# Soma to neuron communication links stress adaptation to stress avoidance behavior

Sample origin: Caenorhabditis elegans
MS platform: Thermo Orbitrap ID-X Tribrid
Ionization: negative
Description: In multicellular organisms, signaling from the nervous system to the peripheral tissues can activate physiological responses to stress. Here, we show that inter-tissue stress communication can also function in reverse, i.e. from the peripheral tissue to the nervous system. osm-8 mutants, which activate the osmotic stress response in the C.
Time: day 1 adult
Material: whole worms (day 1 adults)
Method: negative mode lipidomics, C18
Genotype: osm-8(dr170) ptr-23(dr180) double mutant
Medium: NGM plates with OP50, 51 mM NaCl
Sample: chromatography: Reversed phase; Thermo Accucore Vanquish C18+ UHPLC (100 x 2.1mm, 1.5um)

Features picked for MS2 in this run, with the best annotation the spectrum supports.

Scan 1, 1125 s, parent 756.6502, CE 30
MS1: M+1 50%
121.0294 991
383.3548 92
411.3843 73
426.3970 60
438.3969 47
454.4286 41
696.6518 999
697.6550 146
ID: Unknown.

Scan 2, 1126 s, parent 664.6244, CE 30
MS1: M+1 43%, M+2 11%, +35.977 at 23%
254.2489 75 C16H32NO-
351.3632 113 C24H47O-
379.3580 42 C25H47O2-
396.3846 36 C25H50NO2-
397.3689 63 C25H49O3-
422.4004 141 C27H52NO2-
438.3954 59 C27H52NO3-
616.6044 88 C41H78NO2- (loss of CH4O2)
646.6149 44 C42H80NO3- (loss of H2O)
664.6249 999 precursor
ID: Composition C42H82NO4-; not identified further.

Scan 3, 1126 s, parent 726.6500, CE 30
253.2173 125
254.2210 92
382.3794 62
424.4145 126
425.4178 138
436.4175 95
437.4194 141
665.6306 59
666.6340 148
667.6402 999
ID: No confident match or formula.

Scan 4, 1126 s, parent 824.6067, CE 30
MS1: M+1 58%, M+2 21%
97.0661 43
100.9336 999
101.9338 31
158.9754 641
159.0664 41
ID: Unknown.

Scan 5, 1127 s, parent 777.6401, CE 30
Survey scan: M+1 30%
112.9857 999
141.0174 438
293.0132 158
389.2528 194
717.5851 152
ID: Unknown.

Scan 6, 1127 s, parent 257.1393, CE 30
57.0347 377 C3H5O-
87.0084 398 C3H3O3- (loss of C10H18O2)
116.9774 320
153.0926 345 C9H13O2- (loss of C4H8O3)
257.1401 999 precursor
ID: Composition C13H21O5-; not identified further.

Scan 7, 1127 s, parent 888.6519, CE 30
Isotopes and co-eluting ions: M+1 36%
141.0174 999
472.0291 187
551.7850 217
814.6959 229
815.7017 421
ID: Unknown.

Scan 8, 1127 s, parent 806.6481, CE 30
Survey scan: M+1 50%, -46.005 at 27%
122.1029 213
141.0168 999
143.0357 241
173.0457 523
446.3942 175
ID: Unknown.

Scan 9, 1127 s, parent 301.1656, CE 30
59.0139 999 C2H3O2-
87.0088 176 C3H3O3-
121.0297 424 C7H5O2- (loss of C8H20O4)
148.9878 157
284.3123 158
ID: Composition C15H25O6-; not identified further.

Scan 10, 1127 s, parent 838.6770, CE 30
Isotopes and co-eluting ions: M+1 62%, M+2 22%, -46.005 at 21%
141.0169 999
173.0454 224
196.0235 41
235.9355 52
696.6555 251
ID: Unassigned.

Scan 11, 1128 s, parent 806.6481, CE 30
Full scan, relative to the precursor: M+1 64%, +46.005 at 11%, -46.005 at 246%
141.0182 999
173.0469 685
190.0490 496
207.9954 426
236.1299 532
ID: No confident match or formula.

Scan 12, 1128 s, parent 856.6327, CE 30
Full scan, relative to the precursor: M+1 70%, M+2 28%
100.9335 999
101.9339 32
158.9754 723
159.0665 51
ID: No annotation.

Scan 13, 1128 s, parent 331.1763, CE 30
59.0139 999 C2H3O2-
87.0089 169 C3H3O3-
172.0332 103
271.1196 160 C13H19O6- (loss of C3H8O)
331.1764 139 precursor
ID: Composition C16H27O7-; not identified further.

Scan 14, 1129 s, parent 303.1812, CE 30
59.0139 999 C2H3O2-
87.0090 609 C3H3O3-
298.0327 321
ID: Composition C15H27O6-; not identified further.

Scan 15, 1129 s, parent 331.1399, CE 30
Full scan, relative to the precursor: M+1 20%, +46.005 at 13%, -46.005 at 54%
59.0139 999 C2H3O2-
104.8504 77
114.0972 78
179.8538 76
271.1195 150 C13H19O6- (loss of C2H4O2)
ID: Composition C15H23O8-; not identified further.

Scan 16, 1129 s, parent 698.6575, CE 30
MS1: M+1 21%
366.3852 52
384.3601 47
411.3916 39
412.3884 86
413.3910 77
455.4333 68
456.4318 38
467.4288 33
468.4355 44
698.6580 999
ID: Unknown.

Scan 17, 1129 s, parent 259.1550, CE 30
57.0348 261 C3H5O-
59.0139 677 C2H3O2-
87.0085 999 C3H3O3- (loss of C10H20O2)
99.0457 227 C5H7O2- (loss of C8H16O3)
121.0289 237 C7H5O2- (loss of C6H18O3)
215.1130 255
217.1225 188
245.7268 214
246.7915 193
259.1526 410 precursor
ID: Composition C13H23O5-; not identified further.

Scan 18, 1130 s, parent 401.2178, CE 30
59.0137 999 C2H3O2-
62.8838 176
69.9908 186
285.1381 183
ID: Composition C20H33O8-; not identified further.

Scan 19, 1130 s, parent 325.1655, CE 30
59.0139 999 C2H3O2-
167.0351 727 C8H7O4- (loss of C9H18O2)
ID: Composition C17H25O6-; not identified further. Another ion of the same compound would help confirm this.

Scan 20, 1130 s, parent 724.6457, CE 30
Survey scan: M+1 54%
254.2491 47 C16H32NO-
351.3657 39
396.3848 41 C25H50NO2-
422.3998 49 C27H52NO2-
438.3954 45 C27H52NO3-
616.6011 45
646.6169 36
664.6256 999 C42H82NO4- (loss of C2H4O2)
665.6239 155
706.6184 33
ID: Composition C44H86NO6-; not identified further.

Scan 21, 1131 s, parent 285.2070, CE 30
59.0138 963 C2H3O2-
87.0086 236 C3H3O3- (loss of C13H26O)
108.9992 178
121.0294 999 C7H5O2- (loss of C9H24O2)
203.0336 215
285.2071 523 precursor
ID: Composition C16H29O4-; not identified further.

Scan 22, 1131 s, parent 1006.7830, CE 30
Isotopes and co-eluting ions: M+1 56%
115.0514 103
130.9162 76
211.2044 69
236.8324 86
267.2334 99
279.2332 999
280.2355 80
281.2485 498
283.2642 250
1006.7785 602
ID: Not annotated.

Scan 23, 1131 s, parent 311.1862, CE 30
223.2061 999 C15H27O- (loss of C2O4)
267.1979 528
ID: Ion C17H27O5-, likely [M-H]- of C17H28O5; structure open.
Possible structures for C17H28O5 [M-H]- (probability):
- COC(C)(C)CCCC(C)CC=C(C(=O)O)C(C)=CC(=O)O 0.13
- 11-(2-hydroxy-3,4-dimethyl-5-oxofuran-2-yl)undecanoic acid, CC1=C(C)C(O)(CCCCCCCCCCC(=O)O)OC1=O 0.05
- none of these 0.82

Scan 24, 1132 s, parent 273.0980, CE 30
59.0139 999 C2H3O2-
59.0221 269
87.0089 382 C3H3O3- (loss of C9H14O4)
90.0524 345
213.0778 857 C10H13O5- (loss of C2H4O2)
252.0464 266
273.0974 788 precursor
ID: Composition C12H17O7-; not identified further.

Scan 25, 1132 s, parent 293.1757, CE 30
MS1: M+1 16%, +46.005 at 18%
61.9882 211
62.0112 182
193.1593 999 C13H21O- (loss of C4H4O3)
249.1888 306
265.0664 216
293.1758 479 precursor
ID: Composition C17H25O4-; not identified further.

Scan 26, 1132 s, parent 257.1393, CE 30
57.0346 341 C3H5O-
59.0138 554 C2H3O2- (loss of C11H18O3)
87.0089 263 C3H3O3- (loss of C10H18O2)
153.0920 426 C9H13O2- (loss of C4H8O3)
155.0709 524 C8H11O3- (loss of C5H10O2)
257.1402 999 precursor
ID: Composition C13H21O5-; not identified further.

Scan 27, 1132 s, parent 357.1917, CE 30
59.0139 999 C2H3O2-
87.0091 405 C3H3O3-
129.8969 269
211.0471 328
ID: Composition C18H29O7-; not identified further.

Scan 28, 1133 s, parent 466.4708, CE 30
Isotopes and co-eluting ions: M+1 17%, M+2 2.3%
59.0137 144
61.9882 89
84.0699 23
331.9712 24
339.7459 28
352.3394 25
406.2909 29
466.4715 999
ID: Not annotated.

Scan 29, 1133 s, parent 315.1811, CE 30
55.9282 171
59.0138 999 C2H3O2-
87.0090 502 C3H3O3-
255.1232 257 C13H19O5- (loss of C3H8O)
257.9504 170
ID: Composition C16H27O6-; not identified further.

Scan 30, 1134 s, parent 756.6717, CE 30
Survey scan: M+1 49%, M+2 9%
281.2486 56 C18H33O2-
411.3862 102 C29H49N-•
416.1229 49
454.4301 73
466.4243 87
696.6502 999 C43H86NO5- (loss of C2H4O2)
697.6542 149
ID: Ion C45H90NO7-, likely [M+CH3COO]- of C43H87NO5; structure open.

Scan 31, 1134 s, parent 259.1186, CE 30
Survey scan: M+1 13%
57.0343 206 C3H5O-
58.0608 145
59.0139 573 C2H3O2-
73.0294 180 C3H5O2- (loss of C9H14O4)
85.8819 157
87.0089 875 C3H3O3- (loss of C9H16O3)
90.9440 144
143.0721 172 C7H11O3- (loss of C5H8O3)
215.0922 200 C10H15O5- (loss of C2H4O)
259.1192 999 precursor
ID: Composition C12H19O6-; not identified further.

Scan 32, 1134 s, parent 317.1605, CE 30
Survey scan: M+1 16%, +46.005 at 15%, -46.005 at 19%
57.0346 220 C3H5O-
59.0139 999 C2H3O2-
87.0086 174 C3H3O3-
99.0453 439 C5H7O2-
235.9721 140
257.1384 165
317.1599 277 precursor
ID: Composition C15H25O7-; not identified further.

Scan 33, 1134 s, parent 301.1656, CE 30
59.0139 999 C2H3O2-
73.0298 209 C3H5O2-
87.0090 198 C3H3O3-
121.0297 560 C7H5O2- (loss of C8H20O4)
283.8468 184
301.1670 383 precursor
ID: Composition C15H25O6-; not identified further.

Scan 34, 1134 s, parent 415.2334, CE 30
57.0347 181 C3H5O-
59.0138 999 C2H3O2-
81.0449 162
87.0089 241 C3H3O3-
220.1353 178
415.2292 174 precursor
ID: Composition C21H35O8-; not identified further.

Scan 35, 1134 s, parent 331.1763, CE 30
57.0345 91 C3H5O-
59.0138 999 C2H3O2-
87.0088 114 C3H3O3-
99.0453 77 C5H7O2-
160.8147 74
271.1190 125 C13H19O6- (loss of C3H8O)
331.1789 96 precursor
ID: Composition C16H27O7-; not identified further.

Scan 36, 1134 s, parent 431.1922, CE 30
57.0343 264 C3H5O-
59.0139 999 C2H3O2-
61.0869 273
68.0383 334
87.0087 433 C3H3O3-
113.0611 269 C6H9O2-
116.9467 243
143.0720 322 C7H11O3-
ID: Composition C20H31O10-; not identified further.

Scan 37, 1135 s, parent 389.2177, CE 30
59.0138 999 C2H3O2-
369.2821 33
ID: Composition C19H33O8-; not identified further.

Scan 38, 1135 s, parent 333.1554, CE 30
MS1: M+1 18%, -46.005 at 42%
57.0348 275 C3H5O-
59.0138 999 C2H3O2-
64.0688 179
87.0089 534 C3H3O3-
113.0611 294 C6H9O2-
185.2186 188
333.1531 340 precursor
ID: Composition C15H25O8-; not identified further.
